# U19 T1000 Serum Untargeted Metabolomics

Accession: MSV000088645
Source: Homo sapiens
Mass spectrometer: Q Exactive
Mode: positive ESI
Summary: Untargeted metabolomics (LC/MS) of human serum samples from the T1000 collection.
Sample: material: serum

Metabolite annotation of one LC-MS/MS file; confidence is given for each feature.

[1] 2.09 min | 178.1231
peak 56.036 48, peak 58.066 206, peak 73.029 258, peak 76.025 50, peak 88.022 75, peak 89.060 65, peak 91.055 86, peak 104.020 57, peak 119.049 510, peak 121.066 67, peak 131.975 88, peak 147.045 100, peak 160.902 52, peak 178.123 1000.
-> Composition C11H16NO+; not identified further.
Peak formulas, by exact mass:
- 58.066 C3H8N+
- 91.055 C7H7+
- 119.049 C8H7O+
- 121.066 C8H9O+
- 178.123 precursor
Possible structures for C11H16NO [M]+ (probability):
- 0.22 trimethyl(phenacyl)azanium, C[N+](C)(C)CC(=O)c1ccccc1
- 0.14 (2-formylphenyl)methyl-trimethylazanium, C[N+](C)(C)Cc1ccccc1C=O
- 0.10 (3-formylphenyl)methyl-trimethylazanium, C[N+](C)(C)Cc1cccc(C=O)c1
- 0.03 (4-formylphenyl)methyl-trimethylazanium, C[N+](C)(C)Cc1ccc(C=O)cc1
- 0.51 something else

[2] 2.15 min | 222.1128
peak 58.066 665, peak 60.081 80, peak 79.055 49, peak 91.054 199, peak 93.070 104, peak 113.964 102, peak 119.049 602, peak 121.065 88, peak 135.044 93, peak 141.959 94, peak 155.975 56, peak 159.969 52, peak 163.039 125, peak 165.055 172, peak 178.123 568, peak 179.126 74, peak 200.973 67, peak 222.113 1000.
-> Composition C12H16NO3+; not identified further.
Peak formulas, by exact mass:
- 58.066 C3H8N+
- 60.081 C3H10N+
- 79.055 C6H7+
- 91.054 C7H7+
- 93.070 C7H9+
- 119.049 C8H7O+
- 121.065 C8H9O+
- 135.044 C8H7O2+
- 163.039 C9H7O3+
- 165.055 C9H9O3+
- 178.123 C11H16NO+
- 222.113 precursor

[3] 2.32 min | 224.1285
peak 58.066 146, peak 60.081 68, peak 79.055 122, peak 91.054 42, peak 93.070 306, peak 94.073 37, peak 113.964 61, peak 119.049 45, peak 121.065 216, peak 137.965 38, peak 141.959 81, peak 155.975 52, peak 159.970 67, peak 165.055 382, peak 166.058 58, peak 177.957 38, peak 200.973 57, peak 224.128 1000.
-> Composition C12H18NO3+; not identified further.
Peak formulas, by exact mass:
- 58.066 C3H8N+
- 60.081 C3H10N+
- 79.055 C6H7+
- 91.054 C7H7+
- 93.070 C7H9+
- 119.049 C8H7O+
- 121.065 C8H9O+
- 165.055 C9H9O3+
- 224.128 precursor

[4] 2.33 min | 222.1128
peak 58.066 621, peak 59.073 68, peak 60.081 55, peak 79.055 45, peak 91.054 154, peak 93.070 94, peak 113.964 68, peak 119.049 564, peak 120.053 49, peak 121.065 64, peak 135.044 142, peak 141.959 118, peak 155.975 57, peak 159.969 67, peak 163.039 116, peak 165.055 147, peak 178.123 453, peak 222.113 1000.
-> Composition C12H16NO3+; not identified further.
Peak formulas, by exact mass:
- 58.066 C3H8N+
- 60.081 C3H10N+
- 79.055 C6H7+
- 91.054 C7H7+
- 93.070 C7H9+
- 119.049 C8H7O+
- 121.065 C8H9O+
- 135.044 C8H7O2+
- 163.039 C9H7O3+
- 165.055 C9H9O3+
- 178.123 C11H16NO+
- 222.113 precursor

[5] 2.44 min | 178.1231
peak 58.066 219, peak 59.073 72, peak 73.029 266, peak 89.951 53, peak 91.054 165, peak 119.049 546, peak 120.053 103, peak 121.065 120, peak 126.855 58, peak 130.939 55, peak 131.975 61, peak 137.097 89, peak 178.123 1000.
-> Composition C11H16NO+; not identified further.
Peak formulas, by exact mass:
- 58.066 C3H8N+
- 91.054 C7H7+
- 119.049 C8H7O+
- 121.065 C8H9O+
- 137.097 C9H13O+
- 178.123 precursor
Possible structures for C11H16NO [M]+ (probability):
- 0.26 trimethyl(phenacyl)azanium, C[N+](C)(C)CC(=O)c1ccccc1
- 0.20 (2-formylphenyl)methyl-trimethylazanium, C[N+](C)(C)Cc1ccccc1C=O
- 0.13 (3-formylphenyl)methyl-trimethylazanium, C[N+](C)(C)Cc1cccc(C=O)c1
- 0.12 [(E)-2-(4-hydroxyphenyl)ethenyl]-trimethylazanium, C[N+](C)(C)C=Cc1ccc(O)cc1
- 0.05 (4-formylphenyl)methyl-trimethylazanium, C[N+](C)(C)Cc1ccc(C=O)cc1
- 0.24 something else

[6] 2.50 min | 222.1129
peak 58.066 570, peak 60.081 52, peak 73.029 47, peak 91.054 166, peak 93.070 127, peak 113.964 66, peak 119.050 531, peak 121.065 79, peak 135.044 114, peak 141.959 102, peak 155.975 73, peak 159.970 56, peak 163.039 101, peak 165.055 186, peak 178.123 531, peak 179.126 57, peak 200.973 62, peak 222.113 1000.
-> Composition C12H16NO3+; not identified further.
Peak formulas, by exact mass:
- 58.066 C3H8N+
- 60.081 C3H10N+
- 73.029 C3H5O2+
- 91.054 C7H7+
- 93.070 C7H9+
- 119.050 C8H7O+
- 121.065 C8H9O+
- 135.044 C8H7O2+
- 163.039 C9H7O3+
- 165.055 C9H9O3+
- 178.123 C11H16NO+
- 222.113 precursor

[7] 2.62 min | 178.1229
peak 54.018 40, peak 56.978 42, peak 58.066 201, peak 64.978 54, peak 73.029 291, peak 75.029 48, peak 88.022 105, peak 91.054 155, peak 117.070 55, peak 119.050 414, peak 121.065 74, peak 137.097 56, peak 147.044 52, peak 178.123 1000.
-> Composition C11H16NO+; not identified further.
Peak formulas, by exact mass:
- 58.066 C3H8N+
- 91.054 C7H7+
- 117.070 C9H9+
- 119.050 C8H7O+
- 121.065 C8H9O+
- 137.097 C9H13O+
- 178.123 precursor
Possible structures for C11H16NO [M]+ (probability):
- 0.26 trimethyl(phenacyl)azanium, C[N+](C)(C)CC(=O)c1ccccc1
- 0.20 (2-formylphenyl)methyl-trimethylazanium, C[N+](C)(C)Cc1ccccc1C=O
- 0.13 (3-formylphenyl)methyl-trimethylazanium, C[N+](C)(C)Cc1cccc(C=O)c1
- 0.12 [(E)-2-(4-hydroxyphenyl)ethenyl]-trimethylazanium, C[N+](C)(C)C=Cc1ccc(O)cc1
- 0.05 (4-formylphenyl)methyl-trimethylazanium, C[N+](C)(C)Cc1ccc(C=O)cc1
- 0.24 something else

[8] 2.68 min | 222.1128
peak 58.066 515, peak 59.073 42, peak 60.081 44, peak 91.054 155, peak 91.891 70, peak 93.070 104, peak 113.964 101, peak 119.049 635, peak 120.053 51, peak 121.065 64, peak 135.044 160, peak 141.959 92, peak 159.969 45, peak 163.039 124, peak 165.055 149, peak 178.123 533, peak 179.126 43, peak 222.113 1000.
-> Composition C12H16NO3+; not identified further.
Peak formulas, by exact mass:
- 58.066 C3H8N+
- 60.081 C3H10N+
- 91.054 C7H7+
- 93.070 C7H9+
- 119.049 C8H7O+
- 121.065 C8H9O+
- 135.044 C8H7O2+
- 163.039 C9H7O3+
- 165.055 C9H9O3+
- 178.123 C11H16NO+
- 222.113 precursor

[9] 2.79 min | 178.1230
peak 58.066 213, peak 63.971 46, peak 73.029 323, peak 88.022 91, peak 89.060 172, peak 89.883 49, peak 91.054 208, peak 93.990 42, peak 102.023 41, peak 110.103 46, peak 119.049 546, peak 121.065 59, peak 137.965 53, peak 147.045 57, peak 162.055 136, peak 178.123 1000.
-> Composition C11H16NO+; not identified further.
Peak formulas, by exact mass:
- 58.066 C3H8N+
- 91.054 C7H7+
- 119.049 C8H7O+
- 121.065 C8H9O+
- 178.123 precursor
Possible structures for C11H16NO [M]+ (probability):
- 0.22 trimethyl(phenacyl)azanium, C[N+](C)(C)CC(=O)c1ccccc1
- 0.14 (2-formylphenyl)methyl-trimethylazanium, C[N+](C)(C)Cc1ccccc1C=O
- 0.10 (3-formylphenyl)methyl-trimethylazanium, C[N+](C)(C)Cc1cccc(C=O)c1
- 0.03 (4-formylphenyl)methyl-trimethylazanium, C[N+](C)(C)Cc1ccc(C=O)cc1
- 0.51 something else

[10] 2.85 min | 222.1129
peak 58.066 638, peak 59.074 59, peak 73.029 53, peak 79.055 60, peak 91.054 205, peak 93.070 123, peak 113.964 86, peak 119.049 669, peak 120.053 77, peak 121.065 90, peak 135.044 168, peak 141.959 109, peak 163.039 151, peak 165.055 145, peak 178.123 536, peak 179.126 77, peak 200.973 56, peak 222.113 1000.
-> Composition C12H16NO3+; not identified further.
Peak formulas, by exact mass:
- 58.066 C3H8N+
- 73.029 C3H5O2+
- 79.055 C6H7+
- 91.054 C7H7+
- 93.070 C7H9+
- 119.049 C8H7O+
- 121.065 C8H9O+
- 135.044 C8H7O2+
- 163.039 C9H7O3+
- 165.055 C9H9O3+
- 178.123 C11H16NO+
- 222.113 precursor

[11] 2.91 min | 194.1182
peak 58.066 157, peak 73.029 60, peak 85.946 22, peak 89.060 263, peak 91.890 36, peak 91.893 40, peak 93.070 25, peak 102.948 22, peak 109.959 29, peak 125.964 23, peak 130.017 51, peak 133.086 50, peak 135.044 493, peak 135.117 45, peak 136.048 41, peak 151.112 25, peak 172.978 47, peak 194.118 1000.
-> Composition C11H16NO2+; not identified further.
Peak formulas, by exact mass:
- 58.066 C3H8N+
- 73.029 C3H5O2+
- 93.070 C7H9+
- 135.044 C8H7O2+
- 135.117 C10H15+
- 151.112 C10H15O+
- 194.118 precursor
Possible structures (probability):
- 0.22 (3-carboxyphenyl)methyl-trimethylazanium, C[N+](C)(C)Cc1cccc(C(=O)O)c1 as [M]+
- 0.17 (4-carboxyphenyl)methyl-trimethylazanium, C[N+](C)(C)Cc1ccc(C(=O)O)cc1 as [M]+
- 0.11 1,3-Benzodioxolylbutanamine, CCC(N)Cc1ccc2c(c1)OCO2 as [M+H]+
- 0.03 C[N+](C)(C)CC(=O)c1ccc(O)cc1 as [M]+ (in silico)
- 0.47 something else

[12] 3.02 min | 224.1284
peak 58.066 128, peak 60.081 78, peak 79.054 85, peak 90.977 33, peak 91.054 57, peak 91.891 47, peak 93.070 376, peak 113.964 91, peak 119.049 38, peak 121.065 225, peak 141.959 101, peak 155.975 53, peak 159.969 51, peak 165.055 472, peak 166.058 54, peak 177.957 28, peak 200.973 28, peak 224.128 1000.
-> Composition C12H18NO3+; not identified further.
Peak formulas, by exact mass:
- 58.066 C3H8N+
- 60.081 C3H10N+
- 79.054 C6H7+
- 91.054 C7H7+
- 93.070 C7H9+
- 119.049 C8H7O+
- 121.065 C8H9O+
- 165.055 C9H9O3+
- 224.128 precursor

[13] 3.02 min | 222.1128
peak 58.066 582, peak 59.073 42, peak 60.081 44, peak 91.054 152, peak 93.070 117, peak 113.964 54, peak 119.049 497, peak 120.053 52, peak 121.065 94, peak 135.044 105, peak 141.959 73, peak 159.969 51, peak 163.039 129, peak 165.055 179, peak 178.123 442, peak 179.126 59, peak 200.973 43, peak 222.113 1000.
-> Composition C12H16NO3+; not identified further.
Peak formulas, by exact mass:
- 58.066 C3H8N+
- 60.081 C3H10N+
- 91.054 C7H7+
- 93.070 C7H9+
- 119.049 C8H7O+
- 121.065 C8H9O+
- 135.044 C8H7O2+
- 163.039 C9H7O3+
- 165.055 C9H9O3+
- 178.123 C11H16NO+
- 222.113 precursor

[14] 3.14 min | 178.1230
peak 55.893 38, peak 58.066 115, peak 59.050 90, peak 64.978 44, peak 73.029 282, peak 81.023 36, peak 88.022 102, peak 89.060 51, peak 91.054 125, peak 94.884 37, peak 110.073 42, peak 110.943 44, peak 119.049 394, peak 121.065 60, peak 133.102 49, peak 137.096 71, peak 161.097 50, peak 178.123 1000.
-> Composition C11H16NO+; not identified further.
Peak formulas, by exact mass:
- 58.066 C3H8N+
- 59.050 C3H7O+
- 91.054 C7H7+
- 119.049 C8H7O+
- 121.065 C8H9O+
- 133.102 C10H13+
- 137.096 C9H13O+
- 161.097 C11H13O+
- 178.123 precursor
Possible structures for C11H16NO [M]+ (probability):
- 0.26 trimethyl(phenacyl)azanium, C[N+](C)(C)CC(=O)c1ccccc1
- 0.20 (2-formylphenyl)methyl-trimethylazanium, C[N+](C)(C)Cc1ccccc1C=O
- 0.13 (3-formylphenyl)methyl-trimethylazanium, C[N+](C)(C)Cc1cccc(C=O)c1
- 0.12 [(E)-2-(4-hydroxyphenyl)ethenyl]-trimethylazanium, C[N+](C)(C)C=Cc1ccc(O)cc1
- 0.05 (4-formylphenyl)methyl-trimethylazanium, C[N+](C)(C)Cc1ccc(C=O)cc1
- 0.24 something else

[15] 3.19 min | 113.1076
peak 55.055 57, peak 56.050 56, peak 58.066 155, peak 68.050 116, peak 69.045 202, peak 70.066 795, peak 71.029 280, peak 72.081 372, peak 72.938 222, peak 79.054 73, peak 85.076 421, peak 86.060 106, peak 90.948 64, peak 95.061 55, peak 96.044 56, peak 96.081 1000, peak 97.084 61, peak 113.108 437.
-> Composition C6H13N2+; not identified further.
Peak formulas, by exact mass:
- 55.055 C4H7+
- 56.050 C3H6N+
- 58.066 C3H8N+
- 68.050 C4H6N+
- 69.045 C3H5N2+
- 70.066 C4H8N+
- 72.081 C4H10N+
- 85.076 C4H9N2+
- 96.081 C6H10N+
- 113.108 precursor

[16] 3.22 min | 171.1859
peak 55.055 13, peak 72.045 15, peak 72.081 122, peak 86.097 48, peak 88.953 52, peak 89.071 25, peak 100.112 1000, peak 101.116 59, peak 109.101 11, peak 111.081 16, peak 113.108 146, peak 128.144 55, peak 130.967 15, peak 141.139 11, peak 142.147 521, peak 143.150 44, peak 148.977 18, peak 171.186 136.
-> C10H23N2+; most likely C10H22N2 as [M+H]+. No structure assigned.
Peak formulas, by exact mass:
- 72.081 C4H10N+
- 86.097 C5H12N+
- 100.112 C6H14N+
- 113.108 C6H13N2+
- 128.144 C8H18N+
- 171.186 precursor
Possible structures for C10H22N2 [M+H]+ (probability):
- 0.17 N,N,N',N'-tetraethylethene-1,2-diamine, CCN(C=CN(CC)CC)CC
- 0.83 something else

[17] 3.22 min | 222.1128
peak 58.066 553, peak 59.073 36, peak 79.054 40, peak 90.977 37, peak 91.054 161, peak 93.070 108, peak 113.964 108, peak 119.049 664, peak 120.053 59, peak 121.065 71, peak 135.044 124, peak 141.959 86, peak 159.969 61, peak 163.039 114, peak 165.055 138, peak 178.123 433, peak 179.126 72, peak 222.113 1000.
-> Composition C12H16NO3+; not identified further.
Peak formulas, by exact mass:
- 58.066 C3H8N+
- 79.054 C6H7+
- 91.054 C7H7+
- 93.070 C7H9+
- 119.049 C8H7O+
- 121.065 C8H9O+
- 135.044 C8H7O2+
- 163.039 C9H7O3+
- 165.055 C9H9O3+
- 178.123 C11H16NO+
- 222.113 precursor

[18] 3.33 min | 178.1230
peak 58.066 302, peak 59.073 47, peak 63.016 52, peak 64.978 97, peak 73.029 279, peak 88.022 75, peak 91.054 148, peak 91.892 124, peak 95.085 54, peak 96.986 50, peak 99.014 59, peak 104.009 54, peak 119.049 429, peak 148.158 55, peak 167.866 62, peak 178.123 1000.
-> Composition C11H16NO+; not identified further.
Peak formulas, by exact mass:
- 58.066 C3H8N+
- 91.054 C7H7+
- 95.085 C7H11+
- 119.049 C8H7O+
- 178.123 precursor
Possible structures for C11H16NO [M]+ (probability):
- 0.26 trimethyl(phenacyl)azanium, C[N+](C)(C)CC(=O)c1ccccc1
- 0.20 (2-formylphenyl)methyl-trimethylazanium, C[N+](C)(C)Cc1ccccc1C=O
- 0.13 (3-formylphenyl)methyl-trimethylazanium, C[N+](C)(C)Cc1cccc(C=O)c1
- 0.12 [(E)-2-(4-hydroxyphenyl)ethenyl]-trimethylazanium, C[N+](C)(C)C=Cc1ccc(O)cc1
- 0.05 (4-formylphenyl)methyl-trimethylazanium, C[N+](C)(C)Cc1ccc(C=O)cc1
- 0.24 something else

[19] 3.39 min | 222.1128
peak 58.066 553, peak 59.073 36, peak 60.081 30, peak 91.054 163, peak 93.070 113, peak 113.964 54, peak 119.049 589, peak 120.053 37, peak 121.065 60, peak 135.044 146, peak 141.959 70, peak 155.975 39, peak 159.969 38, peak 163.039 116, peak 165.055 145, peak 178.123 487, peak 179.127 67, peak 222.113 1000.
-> Composition C12H16NO3+; not identified further.
Peak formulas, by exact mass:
- 58.066 C3H8N+
- 60.081 C3H10N+
- 91.054 C7H7+
- 93.070 C7H9+
- 119.049 C8H7O+
- 121.065 C8H9O+
- 135.044 C8H7O2+
- 163.039 C9H7O3+
- 165.055 C9H9O3+
- 178.123 C11H16NO+
- 222.113 precursor

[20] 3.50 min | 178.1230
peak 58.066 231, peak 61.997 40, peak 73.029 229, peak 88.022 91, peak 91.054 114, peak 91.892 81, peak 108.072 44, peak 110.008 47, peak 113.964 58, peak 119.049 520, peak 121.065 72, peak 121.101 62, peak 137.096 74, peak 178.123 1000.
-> Composition C11H16NO+; not identified further.
Peak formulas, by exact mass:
- 58.066 C3H8N+
- 91.054 C7H7+
- 119.049 C8H7O+
- 121.065 C8H9O+
- 121.101 C9H13+
- 137.096 C9H13O+
- 178.123 precursor
Possible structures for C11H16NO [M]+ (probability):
- 0.26 trimethyl(phenacyl)azanium, C[N+](C)(C)CC(=O)c1ccccc1
- 0.20 (2-formylphenyl)methyl-trimethylazanium, C[N+](C)(C)Cc1ccccc1C=O
- 0.13 (3-formylphenyl)methyl-trimethylazanium, C[N+](C)(C)Cc1cccc(C=O)c1
- 0.12 [(E)-2-(4-hydroxyphenyl)ethenyl]-trimethylazanium, C[N+](C)(C)C=Cc1ccc(O)cc1
- 0.05 (4-formylphenyl)methyl-trimethylazanium, C[N+](C)(C)Cc1ccc(C=O)cc1
- 0.24 something else

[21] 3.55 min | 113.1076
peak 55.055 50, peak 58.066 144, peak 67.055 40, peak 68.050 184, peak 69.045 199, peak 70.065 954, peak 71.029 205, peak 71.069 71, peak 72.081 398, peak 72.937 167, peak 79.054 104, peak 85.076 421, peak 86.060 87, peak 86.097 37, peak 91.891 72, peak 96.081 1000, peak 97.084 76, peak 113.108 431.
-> Composition C6H13N2+; not identified further.
Peak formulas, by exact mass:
- 55.055 C4H7+
- 58.066 C3H8N+
- 68.050 C4H6N+
- 69.045 C3H5N2+
- 70.065 C4H8N+
- 72.081 C4H10N+
- 85.076 C4H9N2+
- 96.081 C6H10N+
- 113.108 precursor

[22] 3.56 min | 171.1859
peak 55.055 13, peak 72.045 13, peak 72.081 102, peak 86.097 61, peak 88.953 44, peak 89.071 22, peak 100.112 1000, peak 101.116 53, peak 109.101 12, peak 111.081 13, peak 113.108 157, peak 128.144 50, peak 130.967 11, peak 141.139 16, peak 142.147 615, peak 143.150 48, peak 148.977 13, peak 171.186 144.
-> C10H23N2+; most likely C10H22N2 as [M+H]+. No structure assigned.
Peak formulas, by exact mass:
- 72.081 C4H10N+
- 86.097 C5H12N+
- 100.112 C6H14N+
- 113.108 C6H13N2+
- 128.144 C8H18N+
- 171.186 precursor
Possible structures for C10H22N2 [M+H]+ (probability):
- 0.17 N,N,N',N'-tetraethylethene-1,2-diamine, CCN(C=CN(CC)CC)CC
- 0.83 something else

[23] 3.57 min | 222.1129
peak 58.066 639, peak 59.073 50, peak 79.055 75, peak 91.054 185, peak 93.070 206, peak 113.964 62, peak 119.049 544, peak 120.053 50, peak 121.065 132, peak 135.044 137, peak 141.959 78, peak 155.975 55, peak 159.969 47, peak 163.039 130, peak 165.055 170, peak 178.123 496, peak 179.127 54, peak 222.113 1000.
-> Composition C12H16NO3+; not identified further.
Peak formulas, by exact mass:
- 58.066 C3H8N+
- 79.055 C6H7+
- 91.054 C7H7+
- 93.070 C7H9+
- 119.049 C8H7O+
- 121.065 C8H9O+
- 135.044 C8H7O2+
- 163.039 C9H7O3+
- 165.055 C9H9O3+
- 178.123 C11H16NO+
- 222.113 precursor

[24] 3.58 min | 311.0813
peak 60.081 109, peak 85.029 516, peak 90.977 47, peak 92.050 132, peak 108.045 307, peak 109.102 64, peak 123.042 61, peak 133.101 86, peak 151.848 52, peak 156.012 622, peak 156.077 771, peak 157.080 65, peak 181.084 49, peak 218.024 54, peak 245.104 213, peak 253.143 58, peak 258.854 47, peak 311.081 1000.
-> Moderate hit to Sulfadimethoxine, COc1cc(NS(=O)(=O)c2ccc(N)cc2)nc(OC)n1; C12H14N4O4S as [M+H]+. The formula is firmer than the structure. The spectrum does not separate it from Sulfadoxine (COc1ncnc(NS(=O)(=O)c2ccc(N)cc2)c1OC).
Peak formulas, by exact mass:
- 92.050 C6H6N+
- 108.045 C6H6NO+
- 156.012 C6H6NO2S+
- 156.077 C6H10N3O2+
- 218.024 C6H8N3O4S+
- 245.104 C12H13N4O2+
- 311.081 precursor

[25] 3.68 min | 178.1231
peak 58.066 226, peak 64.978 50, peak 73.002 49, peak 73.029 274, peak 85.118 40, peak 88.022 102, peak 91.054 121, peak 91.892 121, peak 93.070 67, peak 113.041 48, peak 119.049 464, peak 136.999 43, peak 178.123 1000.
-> Composition C11H16NO+; not identified further.
Peak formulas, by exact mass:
- 58.066 C3H8N+
- 91.054 C7H7+
- 93.070 C7H9+
- 119.049 C8H7O+
- 178.123 precursor
Possible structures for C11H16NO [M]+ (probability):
- 0.30 trimethyl(phenacyl)azanium, C[N+](C)(C)CC(=O)c1ccccc1
- 0.23 (2-formylphenyl)methyl-trimethylazanium, C[N+](C)(C)Cc1ccccc1C=O
- 0.08 (3-formylphenyl)methyl-trimethylazanium, C[N+](C)(C)Cc1cccc(C=O)c1
- 0.05 (4-formylphenyl)methyl-trimethylazanium, C[N+](C)(C)Cc1ccc(C=O)cc1
- 0.34 something else

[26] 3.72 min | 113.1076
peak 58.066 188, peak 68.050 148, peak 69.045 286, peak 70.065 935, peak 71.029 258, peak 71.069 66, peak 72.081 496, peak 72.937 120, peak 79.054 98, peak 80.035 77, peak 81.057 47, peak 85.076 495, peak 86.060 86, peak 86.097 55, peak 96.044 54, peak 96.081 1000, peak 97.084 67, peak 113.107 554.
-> Composition C6H13N2+; not identified further.
Peak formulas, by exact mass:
- 58.066 C3H8N+
- 68.050 C4H6N+
- 69.045 C3H5N2+
- 70.065 C4H8N+
- 72.081 C4H10N+
- 85.076 C4H9N2+
- 86.097 C5H12N+
- 96.081 C6H10N+
- 113.107 precursor

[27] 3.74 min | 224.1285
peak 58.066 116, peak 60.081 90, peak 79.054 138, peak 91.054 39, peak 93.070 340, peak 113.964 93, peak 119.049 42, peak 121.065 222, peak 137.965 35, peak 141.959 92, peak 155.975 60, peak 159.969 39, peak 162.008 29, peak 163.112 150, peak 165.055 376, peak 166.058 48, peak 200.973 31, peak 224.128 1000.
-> Composition C12H18NO3+; not identified further.
Peak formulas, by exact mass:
- 58.066 C3H8N+
- 60.081 C3H10N+
- 79.054 C6H7+
- 91.054 C7H7+
- 93.070 C7H9+
- 119.049 C8H7O+
- 121.065 C8H9O+
- 163.112 C11H15O+
- 165.055 C9H9O3+
- 224.128 precursor

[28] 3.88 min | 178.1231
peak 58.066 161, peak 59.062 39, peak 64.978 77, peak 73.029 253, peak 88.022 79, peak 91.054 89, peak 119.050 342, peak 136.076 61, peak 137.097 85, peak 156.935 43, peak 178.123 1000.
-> Composition C11H16NO+; not identified further.
Peak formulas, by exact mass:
- 58.066 C3H8N+
- 91.054 C7H7+
- 119.050 C8H7O+
- 136.076 C8H10NO+
- 137.097 C9H13O+
- 178.123 precursor
Possible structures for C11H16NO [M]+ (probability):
- 0.22 trimethyl(phenacyl)azanium, C[N+](C)(C)CC(=O)c1ccccc1
- 0.14 (2-formylphenyl)methyl-trimethylazanium, C[N+](C)(C)Cc1ccccc1C=O
- 0.10 (3-formylphenyl)methyl-trimethylazanium, C[N+](C)(C)Cc1cccc(C=O)c1
- 0.03 (4-formylphenyl)methyl-trimethylazanium, C[N+](C)(C)Cc1ccc(C=O)cc1
- 0.51 something else

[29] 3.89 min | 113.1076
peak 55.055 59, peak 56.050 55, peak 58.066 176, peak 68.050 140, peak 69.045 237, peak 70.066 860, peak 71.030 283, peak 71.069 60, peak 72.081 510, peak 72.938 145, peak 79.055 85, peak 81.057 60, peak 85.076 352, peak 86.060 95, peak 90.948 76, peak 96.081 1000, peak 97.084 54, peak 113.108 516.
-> Composition C6H13N2+; not identified further.
Peak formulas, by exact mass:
- 55.055 C4H7+
- 56.050 C3H6N+
- 58.066 C3H8N+
- 68.050 C4H6N+
- 69.045 C3H5N2+
- 70.066 C4H8N+
- 72.081 C4H10N+
- 85.076 C4H9N2+
- 96.081 C6H10N+
- 113.108 precursor
